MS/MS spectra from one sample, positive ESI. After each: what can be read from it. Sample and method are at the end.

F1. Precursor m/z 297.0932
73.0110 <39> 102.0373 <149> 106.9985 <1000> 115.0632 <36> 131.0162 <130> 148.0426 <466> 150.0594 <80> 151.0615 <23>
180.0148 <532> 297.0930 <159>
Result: Neutral formula C10H20N2O4S2 ([M+H]+); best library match Penicillamine disulfide, SMILES CC(C)(SSC(C)(C)C(N)C(=O)O)C(N)C(=O)O. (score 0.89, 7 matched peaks). Eluted at 0.2 min.
Fragment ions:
  297.0930: precursor
  180.0148: C5H10NO2S2+ (piece *SSC(C)(C)C(N)C(=O)O)
  150.0594: C5H12NO2S+ (piece *SC(C)(C)C(N)C(=O)O)
  148.0426: C5H10NO2S+ (piece *SC(C)(C)C(N)C(=O)O)
  131.0162: C5H7O2S+
  106.9985: C3H7S2+
  102.0373: C4H8NS+

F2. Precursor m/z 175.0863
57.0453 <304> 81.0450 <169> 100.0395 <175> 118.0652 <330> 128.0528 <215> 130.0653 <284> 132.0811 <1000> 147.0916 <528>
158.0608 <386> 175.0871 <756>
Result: Composition C10H11N2O+; not identified further. Eluted at 0.8 min.
Fragment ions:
  175.0871: precursor
  158.0608: C10H8NO+ loss of NH3
  147.0916: C9H11N2+ loss of CO
  132.0811: C9H10N+ loss of HNCO
  130.0653: C9H8N+ loss of CH3NO
  118.0652: C8H8N+ loss of C2H3NO
  81.0450: C4H5N2+ loss of C6H6O
  57.0453: C2H5N2+

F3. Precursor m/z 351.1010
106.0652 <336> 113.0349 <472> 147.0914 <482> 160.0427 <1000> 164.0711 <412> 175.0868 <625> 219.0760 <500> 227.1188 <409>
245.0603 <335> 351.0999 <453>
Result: Likely formula C16H18N2O5S ([M+H]+, ion C16H19N2O5S+). Eluted at 0.9 min.
Fragment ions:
  351.0999: precursor
  245.0603: C9H13N2O4S+
  227.1188: C14H15N2O+
  219.0760: C11H11N2O3+
  175.0868: C10H11N2O+
  164.0711: C9H10NO2+
  160.0427: C6H10NO2S+
  147.0914: C9H11N2+
  113.0349: C4H5N2O2+
  106.0652: C7H8N+
Candidates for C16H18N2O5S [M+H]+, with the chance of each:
  CC1(C)SC2C(NC(=O)C(O)c3ccccc3)C(=O)N2C1C(=O)O 0.10
  something else 0.90

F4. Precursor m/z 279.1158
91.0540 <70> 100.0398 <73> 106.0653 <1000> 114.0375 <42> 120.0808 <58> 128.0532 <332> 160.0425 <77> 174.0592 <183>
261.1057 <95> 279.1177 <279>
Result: Likely formula C14H18N2O2S ([M+H]+, ion C14H19N2O2S+). Eluted at 0.9 min.
Fragment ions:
  279.1177: precursor
  261.1057: C14H17N2OS+ loss of H2O
  174.0592: C7H12NO2S+
  160.0425: C6H10NO2S+
  128.0532: C6H10NS+
  120.0808: C8H10N+
  114.0375: C5H8NS+
  106.0653: C7H8N+
  100.0398: C4H6NO2+
  91.0540: C7H7+

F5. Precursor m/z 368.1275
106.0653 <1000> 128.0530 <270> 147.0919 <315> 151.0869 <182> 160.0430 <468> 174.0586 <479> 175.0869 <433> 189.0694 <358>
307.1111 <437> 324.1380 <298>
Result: Likely formula C16H21N3O5S ([M+H]+, ion C16H22N3O5S+). Eluted at 1.0 min.
Fragment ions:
  324.1380: C15H22N3O3S+ loss of CO2
  307.1111: C15H19N2O3S+ loss of CH3NO2
  175.0869: C10H11N2O+
  174.0586: C7H12NO2S+
  160.0430: C6H10NO2S+
  151.0869: C8H11N2O+
  147.0919: C9H11N2+
  128.0530: C6H10NS+
  106.0653: C7H8N+
Candidates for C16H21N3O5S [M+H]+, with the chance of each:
  CC1(C)SC(C(NC(=O)C(N)c2ccccc2)C(=O)O)NC1C(=O)O 0.48
  something else 0.52

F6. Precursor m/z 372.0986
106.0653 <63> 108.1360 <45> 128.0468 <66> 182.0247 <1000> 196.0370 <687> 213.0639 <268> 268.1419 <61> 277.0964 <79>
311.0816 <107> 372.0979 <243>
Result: [M+Na]+, C16H19N3O4S, CC1(C)SC2C(NC(=O)C(N)c3ccccc3)C(=O)N2C1C(=O)O, Ampicillin [level 2]. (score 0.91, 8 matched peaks). Eluted at 2.1 min.
Fragment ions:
  372.0979: precursor
  311.0816: C15H16N2NaO2S+ loss of CH3NO2
  277.0964: C15H14N2NaO2+ loss of CH5NO2S
  268.1419: C14H19N3NaO+
  213.0639: C10H10N2NaO2+
  196.0370: C10H7NNaO2+
  128.0468: C7H7NNa+
  106.0653: C7H8N+ (piece *C(N)c1ccccc1)

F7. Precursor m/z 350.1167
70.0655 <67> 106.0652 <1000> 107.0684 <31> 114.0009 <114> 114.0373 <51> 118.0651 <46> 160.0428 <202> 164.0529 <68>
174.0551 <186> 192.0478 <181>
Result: Ampicillin, C16H19N3O4S, [M+H]+, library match (level 2). SMILES CC1(C)SC2C(NC(=O)C(N)c3ccccc3)C(=O)N2C1C(=O)O. Eluted at 2.1 min.
Fragment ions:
  192.0478: C10H10NOS+
  174.0551: C10H8NO2+
  164.0529: C9H10NS+
  160.0428: C6H10NO2S+
  118.0651: C8H8N+
  114.0373: C5H8NS+
  114.0009: C4H4NOS+
  106.0652: C7H8N+ (piece *C(N)c1ccccc1)
  70.0655: C4H8N+

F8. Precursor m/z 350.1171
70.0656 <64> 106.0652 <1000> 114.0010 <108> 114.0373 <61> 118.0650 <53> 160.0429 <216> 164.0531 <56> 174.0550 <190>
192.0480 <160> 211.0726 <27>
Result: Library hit: Ampicillin; C16H19N3O4S; [M+H]+; CC1(C)SC2C(NC(=O)C(N)c3ccccc3)C(=O)N2C1C(=O)O. Eluted at 2.6 min.
Fragment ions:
  211.0726: C9H11N2O4+
  192.0480: C10H10NOS+
  174.0550: C10H8NO2+
  164.0531: C9H10NS+
  160.0429: C6H10NO2S+
  118.0650: C8H8N+
  114.0373: C5H8NS+
  114.0010: C4H4NOS+
  106.0652: C7H8N+ (piece *C(N)c1ccccc1)
  70.0656: C4H8N+

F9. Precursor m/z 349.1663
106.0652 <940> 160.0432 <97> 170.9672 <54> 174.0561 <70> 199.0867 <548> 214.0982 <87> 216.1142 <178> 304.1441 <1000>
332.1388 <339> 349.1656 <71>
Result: Likely formula C20H20N4O2 ([M+H]+, ion C20H21N4O2+). Eluted at 2.8 min.
Fragment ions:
  349.1656: precursor
  332.1388: C20H18N3O2+ loss of NH3
  304.1441: C19H18N3O+ loss of CH3NO
  216.1142: C12H14N3O+
  214.0982: C12H12N3O+
  199.0867: C12H11N2O+
  174.0561: C10H8NO2+
  106.0652: C7H8N+

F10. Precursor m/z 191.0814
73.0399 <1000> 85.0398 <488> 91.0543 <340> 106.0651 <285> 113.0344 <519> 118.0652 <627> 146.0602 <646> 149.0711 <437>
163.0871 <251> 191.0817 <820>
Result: Likely formula C10H10N2O2 ([M+H]+, ion C10H11N2O2+). Eluted at 2.9 min.
Fragment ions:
  191.0817: precursor
  163.0871: C9H11N2O+ loss of CO
  149.0711: C8H9N2O+ loss of C2H2O
  146.0602: C9H8NO+ loss of CH3NO
  118.0652: C8H8N+ loss of C2H3NO2
  113.0344: C4H5N2O2+ loss of C6H6
  106.0651: C7H8N+ loss of C3H3NO2
  91.0543: C7H7+
  85.0398: C3H5N2O+
  73.0399: C2H5N2O+

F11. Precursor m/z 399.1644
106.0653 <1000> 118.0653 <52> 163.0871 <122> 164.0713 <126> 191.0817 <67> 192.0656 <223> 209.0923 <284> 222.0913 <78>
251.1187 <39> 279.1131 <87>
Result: Likely formula C20H22N4O5 ([M+H]+, ion C20H23N4O5+). Eluted at 3.3 min.
Fragment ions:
  279.1131: C17H15N2O2+
  222.0913: C15H12NO+
  209.0923: C10H13N2O3+
  192.0656: C10H10NO3+
  191.0817: C10H11N2O2+
  164.0713: C9H10NO2+
  163.0871: C9H11N2O+
  118.0653: C8H8N+
  106.0653: C7H8N+
Candidates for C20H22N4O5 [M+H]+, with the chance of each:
  NC(C(=O)NCC(=O)NC(C(=O)NCC(=O)O)c1ccccc1)c1ccccc1 (in silico) 0.13
  something else 0.87

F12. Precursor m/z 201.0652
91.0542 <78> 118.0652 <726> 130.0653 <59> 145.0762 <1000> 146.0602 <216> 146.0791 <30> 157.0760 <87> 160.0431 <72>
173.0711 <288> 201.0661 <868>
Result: Composition C11H9N2O2+; not identified further. Eluted at 3.3 min.
Fragment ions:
  201.0661: precursor
  173.0711: C10H9N2O+ loss of CO
  157.0760: C10H9N2+ loss of CO2
  146.0602: C9H8NO+ loss of C2HNO
  145.0762: C9H9N2+ loss of C2O2
  130.0653: C9H8N+ loss of C2HNO2
  118.0652: C8H8N+ loss of C3HNO2
  91.0542: C7H7+

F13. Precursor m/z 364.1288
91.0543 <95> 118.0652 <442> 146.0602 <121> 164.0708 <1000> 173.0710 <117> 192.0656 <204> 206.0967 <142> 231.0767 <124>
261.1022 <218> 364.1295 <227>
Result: Composition C20H18N3O4+; not identified further. Eluted at 3.7 min.
Fragment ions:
  364.1295: precursor
  261.1022: C17H13N2O+
  231.0767: C12H11N2O3+
  206.0967: C15H12N+
  192.0656: C10H10NO3+
  173.0710: C10H9N2O+
  164.0708: C9H10NO2+
  146.0602: C9H8NO+
  118.0652: C8H8N+
  91.0543: C7H7+

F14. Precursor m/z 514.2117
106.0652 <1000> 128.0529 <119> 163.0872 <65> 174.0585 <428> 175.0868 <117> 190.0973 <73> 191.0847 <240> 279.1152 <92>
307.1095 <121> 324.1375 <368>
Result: Likely formula C25H31N5O5S ([M+H]+, ion C25H32N5O5S+). Eluted at 3.8 min.
Fragment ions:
  191.0847: C7H15N2O2S+
  190.0973: C10H12N3O+
  175.0868: C10H11N2O+
  174.0585: C7H12NO2S+
  163.0872: C9H11N2O+
  128.0529: C6H10NS+
  106.0652: C7H8N+
Candidates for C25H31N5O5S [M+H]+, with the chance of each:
  CC1(C)SC(CNC(=O)C(NC(=O)CNC(=O)C(N)c2ccccc2)c2ccccc2)NC1C(=O)O (in silico) 0.11
  something else 0.89

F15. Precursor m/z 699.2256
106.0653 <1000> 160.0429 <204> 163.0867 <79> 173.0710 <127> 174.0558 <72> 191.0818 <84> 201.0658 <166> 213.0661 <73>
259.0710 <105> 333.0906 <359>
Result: Composition C32H39N6O8S2+; not identified further. Class: Peptidomimetics. Eluted at 3.9 min.
Fragment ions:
  191.0818: C10H11N2O2+
  174.0558: C10H8NO2+
  173.0710: C10H9N2O+
  163.0867: C9H11N2O+
  160.0429: C6H10NO2S+
  106.0653: C7H8N+

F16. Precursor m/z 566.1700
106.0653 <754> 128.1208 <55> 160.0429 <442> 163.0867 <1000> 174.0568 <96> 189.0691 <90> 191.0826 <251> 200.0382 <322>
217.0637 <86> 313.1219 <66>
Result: Likely formula C24H31N5O7S2 ([M+H]+, ion C24H32N5O7S2+). Eluted at 4.2 min.
Fragment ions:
  200.0382: C8H10NO3S+
  191.0826: C10H11N2O2+
  189.0691: C7H13N2O2S+
  163.0867: C9H11N2O+
  160.0429: C6H10NO2S+
  106.0653: C7H8N+
Candidates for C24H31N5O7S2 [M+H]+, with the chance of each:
  CC1(C)SC(C(NC(=O)C(N)c2ccccc2)C(=O)NC2C(=O)N3C2SC(C)(C)C3C(=O)O)NC1C(=O)O (in silico) 0.12
  something else 0.88

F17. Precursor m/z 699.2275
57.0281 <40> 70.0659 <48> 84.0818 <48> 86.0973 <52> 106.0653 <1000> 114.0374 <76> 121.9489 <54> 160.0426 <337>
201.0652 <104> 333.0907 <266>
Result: Composition C32H39N6O8S2+; not identified further. Eluted at 4.4 min.
Fragment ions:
  160.0426: C6H10NO2S+
  114.0374: C5H8NS+
  106.0653: C7H8N+
  86.0973: C5H12N+
  84.0818: C5H10N+
  70.0659: C4H8N+
Candidates, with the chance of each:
  CC1(C)SC(C(NC(=O)C(N)c2ccccc2)C(=O)NC(C(=O)NC2C(=O)N3C2SC(C)(C)C3C(=O)O)c2ccccc2)NC1C(=O)O as [M+H]+ 0.30
  Ampicillin, CC1(C)SC2C(NC(=O)C(N)c3ccccc3)C(=O)N2C1C(=O)O as [2M+H]+ 0.28
  something else 0.42

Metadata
Source: Mus musculus
Acquired on: Q Exactive
Sample: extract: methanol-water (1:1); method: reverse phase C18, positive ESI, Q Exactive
Dataset: ABX 3D Mouse Plates 1-16
Tags: 3DMouse
